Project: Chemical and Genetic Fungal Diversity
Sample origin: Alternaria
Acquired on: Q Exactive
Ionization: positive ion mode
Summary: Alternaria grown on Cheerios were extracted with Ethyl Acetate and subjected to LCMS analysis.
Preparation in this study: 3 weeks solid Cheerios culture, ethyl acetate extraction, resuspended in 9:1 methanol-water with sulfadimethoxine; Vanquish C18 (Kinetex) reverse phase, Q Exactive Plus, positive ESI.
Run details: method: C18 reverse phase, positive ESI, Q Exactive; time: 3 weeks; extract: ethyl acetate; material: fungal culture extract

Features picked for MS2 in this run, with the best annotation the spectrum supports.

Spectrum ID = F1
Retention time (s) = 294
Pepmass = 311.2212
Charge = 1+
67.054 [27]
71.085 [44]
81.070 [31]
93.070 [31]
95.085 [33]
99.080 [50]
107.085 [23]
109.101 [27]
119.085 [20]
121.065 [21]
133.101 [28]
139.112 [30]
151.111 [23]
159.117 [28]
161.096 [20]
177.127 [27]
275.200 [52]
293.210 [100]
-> The ion is C18H31O4+.
Peak formulas, by exact mass: 293.210 C18H29O3+ (H2O lost); 275.200 C18H27O2+ (2 H2O lost); 177.127 C12H17O+; 161.096 C11H13O+; 159.117 C12H15+; 151.111 C10H15O+; 139.112 C9H15O+; 133.101 C10H13+; 121.065 C8H9O+; 119.085 C9H11+; 109.101 C8H13+; 107.085 C8H11+; 99.080 C6H11O+; 95.085 C7H11+; 93.070 C7H9+; 81.070 C6H9+; 71.085 C5H11+; 67.054 C5H7+

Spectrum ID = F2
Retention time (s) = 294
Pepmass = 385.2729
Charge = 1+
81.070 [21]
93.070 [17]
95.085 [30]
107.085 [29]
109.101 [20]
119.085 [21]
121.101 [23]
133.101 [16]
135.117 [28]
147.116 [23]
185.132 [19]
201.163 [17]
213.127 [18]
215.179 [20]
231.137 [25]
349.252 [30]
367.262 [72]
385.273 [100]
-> The ion is C25H37O3+.
Peak formulas, by exact mass: 385.273 C25H37O3+ (precursor); 367.262 C25H35O2+ (H2O lost); 349.252 C25H33O+ (2 H2O lost); 231.137 C15H19O2+; 215.179 C16H23+; 213.127 C15H17O+; 201.163 C15H21+; 185.132 C14H17+; 147.116 C11H15+; 135.117 C10H15+; 133.101 C10H13+; 119.085 C9H11+; 109.101 C8H13+; 107.085 C8H11+; 95.085 C7H11+; 93.070 C7H9+; 81.070 C6H9+

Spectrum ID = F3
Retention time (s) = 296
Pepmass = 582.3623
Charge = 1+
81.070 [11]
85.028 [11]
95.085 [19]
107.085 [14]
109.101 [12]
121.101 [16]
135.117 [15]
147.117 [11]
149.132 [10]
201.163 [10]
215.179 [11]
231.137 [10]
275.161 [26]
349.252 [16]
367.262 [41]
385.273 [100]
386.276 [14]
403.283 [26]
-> C31H52NO9+; most likely C31H48O9 as [M+NH4]+. No structure assigned.
Peak formulas, by exact mass: 403.283 C25H39O4+; 385.273 C25H37O3+; 231.137 C15H19O2+; 215.179 C16H23+; 201.163 C15H21+; 149.132 C11H17+; 147.117 C11H15+; 135.117 C10H15+; 109.101 C8H13+; 107.085 C8H11+; 95.085 C7H11+; 85.028 C4H5O2+; 81.070 C6H9+

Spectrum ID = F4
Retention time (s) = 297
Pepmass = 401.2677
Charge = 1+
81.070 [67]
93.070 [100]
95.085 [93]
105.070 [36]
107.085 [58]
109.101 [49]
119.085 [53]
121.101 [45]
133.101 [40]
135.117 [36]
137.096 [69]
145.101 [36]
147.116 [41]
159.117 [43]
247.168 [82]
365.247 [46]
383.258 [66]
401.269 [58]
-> The ion is C25H37O4+.
Peak formulas, by exact mass: 401.269 C25H37O4+ (precursor); 383.258 C25H35O3+ (H2O lost); 365.247 C25H33O2+ (2 H2O lost); 159.117 C12H15+; 147.116 C11H15+; 145.101 C11H13+; 137.096 C9H13O+; 135.117 C10H15+; 133.101 C10H13+; 119.085 C9H11+; 109.101 C8H13+; 107.085 C8H11+; 105.070 C8H9+; 95.085 C7H11+; 93.070 C7H9+; 81.070 C6H9+

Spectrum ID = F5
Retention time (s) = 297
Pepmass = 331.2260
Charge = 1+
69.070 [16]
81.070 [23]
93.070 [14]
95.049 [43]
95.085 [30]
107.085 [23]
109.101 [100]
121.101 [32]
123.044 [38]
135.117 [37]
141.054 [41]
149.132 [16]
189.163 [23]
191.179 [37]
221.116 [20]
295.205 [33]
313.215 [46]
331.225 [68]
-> The ion is C21H31O3+.
Peak formulas, by exact mass: 331.225 C21H31O3+ (precursor); 313.215 C21H29O2+ (H2O lost); 295.205 C21H27O+ (2 H2O lost); 221.116 C13H17O3+; 191.179 C14H23+; 189.163 C14H21+; 149.132 C11H17+; 141.054 C7H9O3+; 135.117 C10H15+; 123.044 C7H7O2+; 109.101 C8H13+; 107.085 C8H11+; 95.085 C7H11+; 95.049 C6H7O+; 93.070 C7H9+; 81.070 C6H9+; 69.070 C5H9+

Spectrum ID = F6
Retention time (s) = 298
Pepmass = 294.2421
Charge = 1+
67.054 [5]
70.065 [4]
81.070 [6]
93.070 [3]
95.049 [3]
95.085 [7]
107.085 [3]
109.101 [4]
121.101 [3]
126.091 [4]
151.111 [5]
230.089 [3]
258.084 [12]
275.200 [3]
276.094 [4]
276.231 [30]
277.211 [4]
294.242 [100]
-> The ion is C18H32NO2+.
Peak formulas, by exact mass: 294.242 C18H32NO2+ (precursor); 276.231 C18H30NO+ (H2O lost); 151.111 C10H15O+; 126.091 C7H12NO+; 109.101 C8H13+; 107.085 C8H11+; 95.085 C7H11+; 95.049 C6H7O+; 93.070 C7H9+; 81.070 C6H9+; 70.065 C4H8N+; 67.054 C5H7+

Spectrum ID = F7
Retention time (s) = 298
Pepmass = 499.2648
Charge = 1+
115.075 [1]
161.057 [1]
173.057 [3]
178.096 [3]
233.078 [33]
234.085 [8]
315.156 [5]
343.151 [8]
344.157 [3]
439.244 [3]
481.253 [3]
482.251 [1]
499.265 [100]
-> C27H40NaO7+; most likely C27H40O7 as [M+Na]+. No structure assigned.
Ranked candidates for C27H40O7 [M+Na]+: asnovolin I, COC(=O)CCC1(C)C(C(C)(C)O)CCC(C)C12CC1(C)C(C)=C(C(=O)OC)C(=O)C(C)=C1O2, p=13%; something else, p=87%
Peak formulas, by exact mass: 499.265 C27H40NaO7+ (precursor); 439.244 C25H36NaO5+ (C2H4O2 lost); 343.151 C18H24NaO5+; 315.156 C17H24NaO4+; 234.085 C11H15NaO4+•; 233.078 C11H14NaO4+; 173.057 C9H10NaO2+; 161.057 C8H10NaO2+

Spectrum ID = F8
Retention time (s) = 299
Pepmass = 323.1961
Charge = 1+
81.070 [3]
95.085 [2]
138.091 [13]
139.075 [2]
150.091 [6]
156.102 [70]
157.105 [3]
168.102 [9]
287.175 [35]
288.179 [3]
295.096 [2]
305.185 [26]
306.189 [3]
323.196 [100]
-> Ion formula probably C17H27N2O4+.
Peak formulas, by exact mass: 323.196 C17H27N2O4+ (precursor); 305.185 C17H25N2O3+ (H2O lost); 287.175 C17H23N2O2+ (2 H2O lost); 168.102 C9H14NO2+; 156.102 C8H14NO2+; 150.091 C9H12NO+; 138.091 C8H12NO+

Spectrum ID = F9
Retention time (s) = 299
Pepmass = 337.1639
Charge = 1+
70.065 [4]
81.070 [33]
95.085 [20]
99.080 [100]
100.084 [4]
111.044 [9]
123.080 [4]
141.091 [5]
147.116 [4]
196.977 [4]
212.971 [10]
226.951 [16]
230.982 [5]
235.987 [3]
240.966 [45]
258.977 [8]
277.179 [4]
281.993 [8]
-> C18H25O6+; most likely C18H24O6 as [M+H]+. No structure assigned. Class: Organooxygen compounds.
Ranked candidates for C18H24O6 [M+H]+: CCOC(=O)Cc1cc(O)cc(O)c1C(=O)CC1CCCC(C)O1 (in silico), p=19%; something else, p=81%
Peak formulas, by exact mass: 147.116 C11H15+; 141.091 C8H13O2+; 123.080 C8H11O+; 111.044 C6H7O2+; 99.080 C6H11O+; 95.085 C7H11+; 81.070 C6H9+

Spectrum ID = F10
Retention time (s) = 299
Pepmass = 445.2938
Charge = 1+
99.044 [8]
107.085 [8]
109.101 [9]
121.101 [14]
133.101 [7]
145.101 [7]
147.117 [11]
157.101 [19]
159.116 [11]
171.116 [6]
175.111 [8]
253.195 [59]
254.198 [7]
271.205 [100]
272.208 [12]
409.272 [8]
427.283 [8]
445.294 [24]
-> The ion is C27H41O5+.
Peak formulas, by exact mass: 445.294 C27H41O5+ (precursor); 427.283 C27H39O4+ (H2O lost); 409.272 C27H37O3+ (2 H2O lost); 271.205 C19H27O+; 253.195 C19H25+; 175.111 C12H15O+; 171.116 C13H15+; 159.116 C12H15+; 157.101 C12H13+; 147.117 C11H15+; 145.101 C11H13+; 133.101 C10H13+; 109.101 C8H13+; 107.085 C8H11+; 99.044 C5H7O2+

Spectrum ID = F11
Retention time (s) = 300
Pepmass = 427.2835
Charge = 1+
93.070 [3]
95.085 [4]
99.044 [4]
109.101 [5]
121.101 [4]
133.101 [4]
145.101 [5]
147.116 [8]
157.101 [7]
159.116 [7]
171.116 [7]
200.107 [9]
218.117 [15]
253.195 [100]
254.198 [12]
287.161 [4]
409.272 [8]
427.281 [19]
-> The ion is C27H39O4+. Class: Steroids and steroid derivatives.
Peak formulas, by exact mass: 427.281 C27H39O4+ (precursor); 409.272 C27H37O3+ (H2O lost); 253.195 C19H25+; 171.116 C13H15+; 159.116 C12H15+; 157.101 C12H13+; 147.116 C11H15+; 145.101 C11H13+; 133.101 C10H13+; 109.101 C8H13+; 99.044 C5H7O2+

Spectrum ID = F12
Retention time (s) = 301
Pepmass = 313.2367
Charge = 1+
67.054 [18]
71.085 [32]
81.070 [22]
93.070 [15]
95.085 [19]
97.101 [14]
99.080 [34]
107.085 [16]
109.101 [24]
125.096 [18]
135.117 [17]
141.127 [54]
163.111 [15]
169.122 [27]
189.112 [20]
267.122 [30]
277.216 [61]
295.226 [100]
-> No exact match. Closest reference: FA 18:2;O ([M+H]+ 297.2424), shifted by +15.9949 (+O). That gives C18H32O4 ([M+H]+). The link is tentative.
Peak formulas, by exact mass: 295.226 C18H31O3+ (H2O lost); 277.216 C18H29O2+ (2 H2O lost); 169.122 C10H17O2+; 163.111 C11H15O+; 135.117 C10H15+; 125.096 C8H13O+; 109.101 C8H13+; 107.085 C8H11+; 99.080 C6H11O+; 97.101 C7H13+; 95.085 C7H11+; 93.070 C7H9+; 81.070 C6H9+; 71.085 C5H11+; 67.054 C5H7+

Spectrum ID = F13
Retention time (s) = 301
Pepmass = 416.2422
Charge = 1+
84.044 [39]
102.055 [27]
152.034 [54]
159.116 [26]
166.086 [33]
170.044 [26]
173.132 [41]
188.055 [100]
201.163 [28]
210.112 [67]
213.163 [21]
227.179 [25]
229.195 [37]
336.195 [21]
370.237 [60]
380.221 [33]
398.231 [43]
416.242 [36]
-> C24H34NO5+; most likely C24H33NO5 as [M+H]+. No structure assigned.
Peak formulas, by exact mass: 416.242 C24H34NO5+ (precursor); 398.231 C24H32NO4+ (H2O lost); 380.221 C24H30NO3+ (2 H2O lost); 370.237 C23H32NO3+ (CH2O2 lost); 336.195 C22H26NO2+ (C2H8O3 lost); 229.195 C17H25+; 227.179 C17H23+; 213.163 C16H21+; 210.112 C11H16NO3+; 201.163 C15H21+; 188.055 C7H10NO5+; 173.132 C13H17+; 170.044 C7H8NO4+; 166.086 C9H12NO2+; 159.116 C12H15+; 152.034 C7H6NO3+; 102.055 C4H8NO2+; 84.044 C4H6NO+

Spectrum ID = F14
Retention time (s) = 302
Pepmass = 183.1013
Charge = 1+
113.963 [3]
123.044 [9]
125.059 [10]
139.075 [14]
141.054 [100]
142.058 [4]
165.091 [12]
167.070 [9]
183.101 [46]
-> Level 3: related to the [M+H]+ ion of 2-Methyl-5-(prop-1-en-2-yl)cyclohex-3-enone, C=C(C)C1C=CC(C)C(=O)C1, with +O2 (+31.9898 Da). So [M+H]+ of C10H14O3. Likely change: two more oxygens. The formula is firmer than the structure.
Peak formulas, by exact mass: 183.101 C10H15O3+ (precursor); 165.091 C10H13O2+ (H2O lost); 141.054 C7H9O3+ (C3H6 lost); 139.075 C8H11O2+ (C2H4O lost); 125.059 C7H9O2+ (C3H6O lost); 123.044 C7H7O2+ (C3H8O lost)

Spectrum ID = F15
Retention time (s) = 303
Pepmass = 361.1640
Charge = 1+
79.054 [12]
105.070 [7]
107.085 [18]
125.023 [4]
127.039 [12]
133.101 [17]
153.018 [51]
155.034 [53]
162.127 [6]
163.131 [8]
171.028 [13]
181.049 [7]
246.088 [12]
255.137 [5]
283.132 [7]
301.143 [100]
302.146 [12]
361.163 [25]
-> C20H25O6+; most likely C20H24O6 as [M+H]+. No structure assigned.
Peak formulas, by exact mass: 361.163 C20H25O6+ (precursor); 301.143 C18H21O4+ (C2H4O2 lost); 283.132 C18H19O3+ (C2H6O3 lost); 255.137 C17H19O2+; 246.088 C14H14O4+•; 181.049 C9H9O4+; 171.028 C7H7O5+; 155.034 C7H7O4+; 153.018 C7H5O4+; 133.101 C10H13+; 127.039 C6H7O3+; 125.023 C6H5O3+; 107.085 C8H11+; 105.070 C8H9+; 79.054 C6H7+

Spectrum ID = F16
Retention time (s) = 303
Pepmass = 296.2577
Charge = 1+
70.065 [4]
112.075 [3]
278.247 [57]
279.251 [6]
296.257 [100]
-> The ion is C18H34NO2+.
Peak formulas, by exact mass: 296.257 C18H34NO2+ (precursor); 278.247 C18H32NO+ (H2O lost); 112.075 C6H10NO+; 70.065 C4H8N+

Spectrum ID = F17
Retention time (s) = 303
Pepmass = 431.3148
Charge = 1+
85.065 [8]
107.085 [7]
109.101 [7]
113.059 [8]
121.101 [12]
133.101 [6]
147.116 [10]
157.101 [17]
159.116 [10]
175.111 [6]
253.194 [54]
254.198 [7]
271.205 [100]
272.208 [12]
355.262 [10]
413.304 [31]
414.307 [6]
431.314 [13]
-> The ion is C27H43O4+.
Peak formulas, by exact mass: 431.314 C27H43O4+ (precursor); 413.304 C27H41O3+ (H2O lost); 355.262 C24H35O2+ (C3H8O2 lost); 271.205 C19H27O+; 253.194 C19H25+; 175.111 C12H15O+; 159.116 C12H15+; 157.101 C12H13+; 147.116 C11H15+; 133.101 C10H13+; 113.059 C6H9O2+; 109.101 C8H13+; 107.085 C8H11+; 85.065 C5H9O+

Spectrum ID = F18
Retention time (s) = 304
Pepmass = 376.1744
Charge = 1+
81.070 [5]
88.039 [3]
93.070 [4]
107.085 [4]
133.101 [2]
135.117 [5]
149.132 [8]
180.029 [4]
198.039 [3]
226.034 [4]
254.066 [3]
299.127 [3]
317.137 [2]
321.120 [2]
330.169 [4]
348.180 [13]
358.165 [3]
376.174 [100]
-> C20H26NO6+; most likely C20H25NO6 as [M+H]+. No structure assigned.
Peak formulas, by exact mass: 376.174 C20H26NO6+ (precursor); 358.165 C20H24NO5+ (H2O lost); 348.180 C19H26NO5+ (CO lost); 330.169 C19H24NO4+ (CH2O2 lost); 321.120 C16H19NO6+•; 317.137 C18H21O5+ (C2H5NO lost); 299.127 C18H19O4+ (C2H7NO2 lost); 254.066 C11H12NO6+; 226.034 C9H8NO6+; 198.039 C8H8NO5+; 180.029 C8H6NO4+; 149.132 C11H17+; 135.117 C10H15+; 133.101 C10H13+; 107.085 C8H11+; 93.070 C7H9+; 88.039 C3H6NO2+; 81.070 C6H9+

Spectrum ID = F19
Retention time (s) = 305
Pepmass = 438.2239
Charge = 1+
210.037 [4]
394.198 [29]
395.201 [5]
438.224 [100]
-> C24H33NNaO5+; most likely C24H33NO5 as [M+Na]+. No structure assigned.
Peak formulas, by exact mass: 438.224 C24H33NNaO5+ (precursor); 394.198 C22H29NNaO4+ (C2H4O lost); 210.037 C7H9NNaO5+

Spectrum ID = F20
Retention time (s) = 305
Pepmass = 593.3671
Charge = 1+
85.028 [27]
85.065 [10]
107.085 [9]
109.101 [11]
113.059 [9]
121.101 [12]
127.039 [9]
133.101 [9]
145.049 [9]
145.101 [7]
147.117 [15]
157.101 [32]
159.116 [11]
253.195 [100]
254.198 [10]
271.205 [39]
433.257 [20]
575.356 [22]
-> The ion is C33H53O9+. Class: Steroids and steroid derivatives.
Peak formulas, by exact mass: 575.356 C33H51O8+ (H2O lost); 433.257 C25H37O6+; 271.205 C19H27O+; 253.195 C19H25+; 159.116 C12H15+; 157.101 C12H13+; 147.117 C11H15+; 145.101 C11H13+; 145.049 C6H9O4+; 133.101 C10H13+; 127.039 C6H7O3+; 113.059 C6H9O2+; 109.101 C8H13+; 107.085 C8H11+; 85.065 C5H9O+; 85.028 C4H5O2+
